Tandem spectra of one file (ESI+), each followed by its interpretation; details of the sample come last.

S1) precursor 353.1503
57.0863 <36>, 77.8707 <36>, 121.0647 <64> (C8H9O+), 130.0652 <1000> (C9H8N+), 135.1752 <45>, 144.0809 <133> (C10H10N+), 147.0443 <105> (C9H7O2+), 149.0598 <909> (C9H9O2+), 154.0655 <55> (C11H8N+), 200.0708 <108> (C12H10NO2+), 336.1243 <298> (C20H18NO4+ (loss of NH3)), 353.1492 <56> (C20H21N2O4+ (precursor))
Annotation?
Ion formula C20H21N2O4+; adduct and structure open. (p = 0.92). It comes off at 176 s.

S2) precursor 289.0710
71.9345 <33>, 90.9766 <78>, 93.0335 <37>, 95.0869 <31>, 111.0443 <219> (C6H7O2+), 111.0508 <40>, 123.0441 <348> (C7H7O2+), 127.0391 <405> (C6H7O3+), 135.0442 <1000> (C8H7O2+), 139.0389 <368> (C7H7O3+), 149.0229 <62> (C8H5O3+), 151.0391 <225> (C8H7O3+), 163.0391 <239> (C9H7O3+), 164.0710 <64>, 187.0399 <41> (C11H7O3+), 231.0667 <60>, 261.0757 <59> (C14H13O5+ (loss of CO)), 271.0600 <110> (C15H11O5+ (loss of H2O)), 289.0711 <115> (C15H13O6+ (precursor))
What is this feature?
Ion formula C15H13O6+; adduct and structure open. (p = 1.00). It comes off at 181 s.

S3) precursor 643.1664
113.0009 <45>, 123.0441 <886> (C7H7O2+), 127.0390 <420> (C6H7O3+), 135.0442 <207> (C8H7O2+), 163.0390 <1000> (C9H7O3+), 231.0650 <84> (C13H11O4+), 271.0602 <81> (C15H11O5+), 283.0604 <67> (C16H11O5+), 287.3127 <48>, 287.8122 <48>, 289.0713 <69> (C15H13O6+), 299.0554 <336> (C16H11O6+), 311.0544 <127> (C17H11O6+), 405.0951 <64>, 449.4940 <54>
What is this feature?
C31H31O15+; most likely C31H30O15 as [M+H]+. No structure assigned. (p = 0.95). It comes off at 181 s.

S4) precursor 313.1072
84.0810 <58>, 123.0442 <35>, 127.0355 <21>, 149.0599 <1000> (C9H9O2+), 165.0544 <122> (C9H9O3+), 179.8431 <20>, 202.9759 <22>, 221.1332 <20>, 295.0964 <66> (C18H15O4+ (loss of H2O)), 302.1273 <22>, 313.1070 <198> (C18H17O5+ (precursor))
Best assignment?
Ion formula C18H17O5+; adduct and structure open. (p = 1.00). It comes off at 181 s.

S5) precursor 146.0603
86.0964 <41>, 91.0543 <76> (C7H7+ (loss of C2HNO)), 97.0079 <29>, 118.0652 <1000> (C8H8N+ (loss of CO)), 122.0193 <132>, 123.0229 <91>, 123.9644 <80>, 124.0149 <122>, 142.0253 <50>, 146.0601 <556> (C9H8NO+ (precursor))
Best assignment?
Ion formula C9H8NO+; adduct and structure open. Class: Indoles and derivatives. (p = 1.00). It comes off at 183 s.

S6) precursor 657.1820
93.9287 <21>, 123.0440 <142> (C7H7O2+), 137.0598 <1000> (C8H9O2+), 149.0601 <128> (C9H9O2+), 163.0390 <134> (C9H7O3+), 177.0547 <874> (C10H9O3+), 196.2371 <20>, 245.0833 <24>, 265.0925 <25>, 271.0588 <29>, 285.0763 <58> (C16H13O5+), 297.0749 <58>, 299.0554 <161> (C16H11O6+), 361.2235 <22>, 448.1930 <22>, 593.0881 <24>
What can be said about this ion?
Ion formula C32H33O15+; adduct and structure open. (p = 0.96). It comes off at 196 s.

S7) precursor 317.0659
68.9976 <48> (C3HO2+), 81.0699 <32>, 111.0076 <35>, 127.0388 <142> (C6H7O3+), 135.0444 <55> (C8H7O2+), 147.0443 <45> (C9H7O2+), 149.1326 <35>, 163.0386 <148> (C9H7O3+), 173.0234 <61>, 191.0338 <1000> (C10H7O4+), 193.0860 <48>, 207.0295 <56> (C10H7O5+), 215.0336 <34>, 231.0647 <115> (C13H11O4+ (loss of C3H2O3)), 257.0453 <49> (C14H9O5+ (loss of C2H4O2)), 271.0605 <73> (C15H11O5+ (loss of CH2O2)), 273.0753 <36>, 281.0436 <34>, 281.2261 <46>, 294.0065 <42>, 299.0550 <330> (C16H11O6+ (loss of H2O)), 299.2384 <40>
Which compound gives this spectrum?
Ion formula C16H13O7+; adduct and structure open. (p = 0.99). It comes off at 199 s.

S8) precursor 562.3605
51.9653 <23>, 72.0811 <718> (C4H10N+), 88.0253 <28>, 166.0862 <92> (C9H12NO2+), 171.1494 <658> (C9H19N2O+), 190.8737 <27>, 199.1440 <1000> (C10H19N2O2+), 248.9959 <31>, 253.1914 <94> (C14H25N2O2+), 265.1548 <75> (C14H21N2O3+), 298.2129 <355> (C15H28N3O3+), 397.2795 <33>
Annotation?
C29H48N5O6+; most likely C29H47N5O6 as [M+H]+. No structure assigned. (p = 0.99). It comes off at 210 s.
Chance of each structure for C29H47N5O6 [M+H]+: CC(C)C(N)C(=O)NC(C(=O)NC(C(=O)NC(C(=O)NC(C=O)Cc1ccc(O)cc1)C(C)C)C(C)C)C(C)C: 0.27 | CC(C)C(N)C(=O)NC(C(=O)NC(C(=O)NC(C(=O)NC(Cc1ccccc1)C(=O)O)C(C)C)C(C)C)C(C)C (in silico): 0.11 | other: 0.62

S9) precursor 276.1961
55.0547 <28> (C4H7+), 67.0546 <85> (C5H7+), 81.0702 <25> (C6H9+), 83.0491 <15>, 95.0853 <10>, 101.0597 <43> (C5H9O2+), 108.0808 <15>, 109.1012 <417> (C8H13+), 138.0910 <11>, 150.0914 <14>, 152.0708 <16>, 152.1073 <40> (C9H14NO+), 168.1019 <117> (C9H14NO2+), 176.1435 <233> (C12H18N+), 180.1019 <196> (C10H14NO2+ (loss of C7H12)), 258.1856 <100> (C17H24NO+ (loss of H2O)), 276.1960 <1000> (C17H26NO2+ (precursor))
What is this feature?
Ion formula C17H26NO2+; adduct and structure open. (p = 0.99). It comes off at 213 s.

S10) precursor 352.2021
51.0467 <37>, 95.0603 <263> (C5H7N2+), 95.9049 <43>, 147.1168 <159> (C11H15+), 173.1324 <71> (C13H17+), 182.1084 <51>, 189.9825 <51>, 197.1325 <276> (C15H17+), 199.1486 <61> (C15H19+), 214.1595 <201> (C15H20N+), 250.1233 <47> (C17H16NO+), 294.0440 <51>, 295.8452 <55>, 308.2122 <1000> (C20H26N3+ (loss of CO2)), 308.2458 <37>, 344.7682 <54>, 352.2007 <46> (C21H26N3O2+ (precursor))
Best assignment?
C21H26N3O2+; most likely C21H25N3O2 as [M+H]+. No structure assigned. (p = 0.85). It comes off at 217 s.

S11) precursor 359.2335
73.0655 <51> (C4H9O+), 81.0699 <86> (C6H9+), 84.0809 <1000> (C5H10N+), 167.8193 <59>, 230.1545 <201> (C15H20NO+), 313.2271 <126> (C20H29N2O+ (loss of CH2O2)), 359.2327 <341> (C21H31N2O3+ (precursor))
Which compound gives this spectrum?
Ion formula C21H31N2O3+; adduct and structure open. (p = 0.98). It comes off at 222 s.

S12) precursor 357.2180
84.0810 <583> (C5H10N+), 90.9761 <51>, 228.1381 <313> (C15H18NO+), 230.1538 <82> (C15H20NO+), 311.2117 <150> (C20H27N2O+ (loss of CH2O2)), 312.1953 <240> (C20H26NO2+ (loss of CH3NO)), 320.9586 <63>, 357.2169 <1000> (C21H29N2O3+ (precursor))
Identity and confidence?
Ion formula C21H29N2O3+; adduct and structure open. (p = 0.99). It comes off at 223 s.

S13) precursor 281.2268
83.0853 <79> (C6H11+), 91.0545 <64> (C7H7+), 95.0853 <78> (C7H11+), 97.9303 <61>, 123.1177 <75> (C9H15+), 145.1005 <96> (C11H13+), 147.1169 <69> (C11H15+), 157.1018 <123> (C12H13+), 159.1174 <79> (C12H15+), 171.1162 <149> (C13H15+), 185.1336 <70> (C14H17+ (loss of C7H12)), 197.1315 <72>, 211.1480 <67> (C16H19+ (loss of C5H10)), 221.7425 <63>, 236.2491 <62>, 281.2265 <1000> (C21H29+ (precursor))
What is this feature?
Ion formula C21H29+; adduct and structure open. (p = 0.99). It comes off at 226 s.
Chance of each structure for C21H32O2 [M+H-2H2O]+: pregnenolone, CC(=O)C1CCC2C3CC=C4CC(O)CCC4(C)C3CCC12C: 0.35 | CCC1CCC2C3=CC=C4CC(O)CC(O)C4(C)C3CCC12C: 0.15 | pregn-20-yne-3,17-diol, (3alpha,5beta,17alpha)-, C#CC1(O)CCC2C3CCC4CC(O)CCC4(C)C3CCC21C: 0.04 | CCC1CC2C3CC=C4CC(O)CCC4(C)C3CCC2(C)C1=O: 0.03 | other: 0.43

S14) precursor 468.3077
67.0546 <64> (C5H7+), 69.0702 <32> (C5H9+), 79.0542 <38> (C6H7+), 83.0858 <38> (C6H11+), 91.8644 <31>, 93.0696 <37> (C7H9+), 95.0605 <53> (C5H7N2+), 97.1012 <52> (C7H13+), 107.0851 <60> (C8H11+), 109.1013 <110> (C8H13+), 110.0713 <362> (C5H8N3+), 113.8754 <32>, 125.0961 <72> (C8H13O+), 135.1163 <42> (C10H15+), 156.0768 <368> (C6H10N3O2+), 173.1174 <33> (C9H17O3+), 187.0004 <32>, 277.2165 <107> (C18H29O2+), 295.2265 <60> (C18H31O3+), 344.1776 <30>, 422.3032 <98>, 468.3070 <1000> (C24H42N3O6+ (precursor))
Which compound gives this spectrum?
C24H42N3O6+; most likely C24H41N3O6 as [M+H]+. No structure assigned. (p = 0.91). It comes off at 226 s.

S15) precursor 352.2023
95.0605 <289> (C5H7N2+), 147.1169 <146> (C11H15+), 173.1332 <65> (C13H17+), 174.1036 <58> (C10H12N3+), 197.1323 <360> (C15H17+), 214.1595 <103> (C15H20N+), 226.1586 <57> (C16H20N+), 250.3093 <52>, 273.8079 <56>, 308.2119 <1000> (C20H26N3+ (loss of CO2)), 342.6808 <64>
Which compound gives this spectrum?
C21H26N3O2+; most likely C21H25N3O2 as [M+H]+. No structure assigned. (p = 0.86). It comes off at 243 s.

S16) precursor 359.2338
84.0809 <1000> (C5H10N+), 128.0709 <26>, 130.0860 <21>, 187.1485 <25>, 230.1537 <104> (C15H20NO+), 232.1696 <63> (C15H22NO+), 313.2267 <70> (C20H29N2O+ (loss of CH2O2)), 359.2330 <200> (C21H31N2O3+ (precursor))
What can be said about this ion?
Ion formula C21H31N2O3+; adduct and structure open. (p = 0.98). It comes off at 246 s.

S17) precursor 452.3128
66.9954 <43>, 69.0705 <54> (C5H9+), 95.0604 <144> (C5H7N2+), 100.0859 <50>, 110.0714 <660> (C5H8N3+), 112.0876 <57> (C5H10N3+), 156.0771 <275> (C6H10N3O2+), 323.2275 <61>, 406.3065 <132> (C23H40N3O3+ (loss of CH2O2)), 421.9397 <58>, 452.3120 <1000> (C24H42N3O5+ (precursor))
Annotation?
C24H42N3O5+; most likely C24H41N3O5 as [M+H]+. No structure assigned. (p = 0.92). It comes off at 248 s.
Chance of each structure for C24H41N3O5 [M+H]+: O=C(O)CCCCCCCCCCCCCCCCC(=O)NC(Cc1cnc[nH]1)C(=O)O (in silico): 0.12 | O=C(CCCCCCCC1OC1CCCCCCCCO)NC(Cc1cnc[nH]1)C(=O)O (in silico): 0.04 | other: 0.84

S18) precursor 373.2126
81.0704 <44> (C6H9+), 84.0810 <1000> (C5H10N+), 95.0857 <38>, 99.0447 <40> (C5H7O2+), 107.0856 <67> (C8H11+), 119.0858 <49> (C9H11+), 121.1008 <53> (C9H13+), 133.1011 <54> (C10H13+), 147.1174 <54> (C11H15+), 159.1171 <47> (C12H15+), 161.1330 <75> (C12H17+), 209.9355 <37>, 211.1488 <47> (C16H19+), 247.1687 <83> (C16H23O2+), 261.1857 <51> (C17H25O2+), 282.1861 <60> (C19H24NO+ (loss of C2H5NO3)), 304.2997 <37>, 309.1963 <558> (C20H25N2O+ (loss of CH2O2 + H2O)), 327.2067 <658> (C20H27N2O2+ (loss of CH2O2)), 337.2525 <39>, 355.2639 <313>, 373.2119 <278> (C21H29N2O4+ (precursor))
Which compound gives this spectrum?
Ion formula probably C21H29N2O4+. Another ion of the same compound would help confirm this. (p = 0.77). It comes off at 252 s.

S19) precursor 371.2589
81.0701 <83> (C6H9+), 95.0857 <85> (C7H11+), 101.0600 <113> (C5H9O2+), 105.0700 <88> (C8H9+), 107.0856 <176> (C8H11+), 133.1008 <96> (C10H13+), 145.1011 <206> (C11H13+), 147.1169 <94> (C11H15+), 157.1020 <107> (C12H13+), 159.1169 <141> (C12H15+), 173.1330 <73> (C13H17+), 197.1329 <74> (C15H17+), 211.1488 <73> (C16H19+), 225.1643 <106> (C17H21+), 227.1435 <71> (C16H19O+), 252.1880 <109> (C19H24+•), 253.1969 <108>, 259.1701 <120> (C17H23O2+), 270.1979 <71>, 335.2382 <83> (C24H31O+ (loss of 2 H2O)), 353.2481 <547> (C24H33O2+ (loss of H2O)), 371.2587 <1000> (C24H35O3+ (precursor))
Best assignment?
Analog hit: cholic acid | CC(CCC(=O)O)C1CCC2C3C(O)CC4CC(O)CCC4(C)C3CC(O)C12C | [M+H-2H2O]+ | delta -2.0157 | -H2. That gives C24H35O3+. The scaffold is a hypothesis. It comes off at 254 s.

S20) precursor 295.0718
81.0696 <22>, 193.0760 <49> (C13H9N2+), 221.0712 <364> (C14H9N2O+ (loss of C2H2O3)), 249.0662 <675> (C15H9N2O2+ (loss of CH2O2)), 267.0730 <90>, 277.2172 <25>, 281.0560 <1000> (C15H9N2O4+ (loss of CH2)), 295.0716 <745> (C16H11N2O4+ (precursor))
What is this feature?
Ion formula C16H11N2O4+; adduct and structure open. (p = 0.99). It comes off at 262 s.

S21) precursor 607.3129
148.0758 <237> (C9H10NO+), 166.0864 <1000> (C9H12NO2+), 273.1606 <71> (C16H21N2O2+), 291.1707 <177> (C16H23N2O3+)
What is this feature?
Ion formula C33H43N4O7+; adduct and structure open. Class: Tetrapyrroles and derivatives. (p = 0.97). It comes off at 269 s.

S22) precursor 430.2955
76.0396 <405> (C2H6NO2+), 95.0856 <90> (C7H11+), 107.0856 <88> (C8H11+), 119.0857 <87> (C9H11+), 145.1016 <97> (C11H13+), 147.1170 <101> (C11H15+), 158.0814 <292> (C7H12NO3+ (*C(C)CCC(=O)NCC(=O)O)), 159.1171 <118> (C12H15+), 185.1325 <80> (C14H17+), 199.1482 <188> (C15H19+), 209.1326 <384> (C16H17+), 211.1483 <102> (C16H19+), 213.1640 <241> (C16H21+), 225.1644 <103> (C17H21+), 227.1436 <246> (C16H19O+), 227.1790 <145> (C17H23+), 241.1581 <79> (C17H21O+), 241.1948 <86> (C18H25+), 319.2424 <475> (C24H31+), 337.2530 <816> (C24H33O+ (loss of C2H7NO3)), 412.2850 <1000> (C26H38NO3+ (loss of H2O)), 430.2963 <186> (C26H40NO4+ (precursor))
Best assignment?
Putatively glycocholic acid (C26H43NO6, [M+H-2H2O]+): CC(CCC(=O)NCC(=O)O)C1CCC2C3C(O)CC4CC(O)CCC4(C)C3CC(O)C12C A positional isomer or stereoisomer could give the same spectrum. It comes off at 271 s.

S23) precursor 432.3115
76.0396 <438> (C2H6NO2+), 81.0702 <86> (C6H9+), 95.0858 <84> (C7H11+), 107.0855 <115> (C8H11+), 109.1013 <91> (C8H13+), 119.0853 <113> (C9H11+), 121.1011 <71> (C9H13+), 133.1014 <125> (C10H13+), 135.1169 <169> (C10H15+), 136.0619 <351>, 147.1167 <145> (C11H15+), 149.1323 <107> (C11H17+), 158.0812 <133> (C7H12NO3+), 159.1165 <77> (C12H15+), 161.1323 <146> (C12H17+), 173.1318 <85> (C13H17+), 187.1464 <72>, 201.1644 <190> (C15H21+), 215.1791 <189> (C16H23+), 321.2570 <304> (C24H33+), 339.2679 <403> (C24H35O+ (loss of C2H7NO3)), 414.2997 <1000> (C26H40NO3+ (loss of H2O))
Identity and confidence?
Ion formula C26H42NO4+; adduct and structure open. (p = 1.00). It comes off at 288 s.

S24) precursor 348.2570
67.0545 <35>, 69.0340 <49> (C4H5O+), 69.0702 <56> (C5H9+), 81.0701 <82> (C6H9+), 83.0858 <48> (C6H11+), 89.9447 <34>, 95.0856 <107> (C7H11+), 97.1013 <54> (C7H13+), 109.1012 <56> (C8H13+), 111.1167 <60> (C8H15+), 113.0598 <1000> (C6H9O2+), 119.0861 <34>, 123.1165 <50> (C9H15+), 161.0164 <35>, 193.1949 <119> (C14H25+), 217.1951 <132> (C16H25+), 235.2061 <68> (C16H27O+), 300.1998 <40>, 331.2306 <123> (C18H35O3S+ (loss of NH3))
Best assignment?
C18H38NO3S+ fits the precursor and fragments; [M+H]+ of C18H37NO3S. Structure not assigned. It comes off at 294 s.

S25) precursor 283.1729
55.0547 <136> (C4H7+), 67.0546 <179> (C5H7+), 69.0703 <221> (C5H9+), 79.0546 <380> (C6H7+), 81.0701 <389> (C6H9+), 83.0856 <161> (C6H11+), 91.0542 <110> (C7H7+), 93.0699 <465> (C7H9+), 95.0856 <220> (C7H11+), 107.0855 <508> (C8H11+), 109.1012 <151> (C8H13+), 119.0854 <183> (C9H11+), 121.0649 <126> (C8H9O+), 121.1013 <383> (C9H13+), 123.1169 <88> (C9H15+), 135.0807 <91> (C9H11O+), 135.1171 <96> (C10H15+), 145.1009 <96> (C11H13+), 157.1037 <152> (C9H17S+), 161.1316 <93> (C12H17+), 163.1485 <696> (C12H19+), 283.1717 <1000> (C16H27O2S+ (precursor))
Annotation?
Ion formula C16H27O2S+; adduct and structure open. Another ion of the same compound would help confirm this. (p = 0.91). It comes off at 295 s.

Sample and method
Source given for the study: environmental samples
Instrument: Q Exactive
Sample: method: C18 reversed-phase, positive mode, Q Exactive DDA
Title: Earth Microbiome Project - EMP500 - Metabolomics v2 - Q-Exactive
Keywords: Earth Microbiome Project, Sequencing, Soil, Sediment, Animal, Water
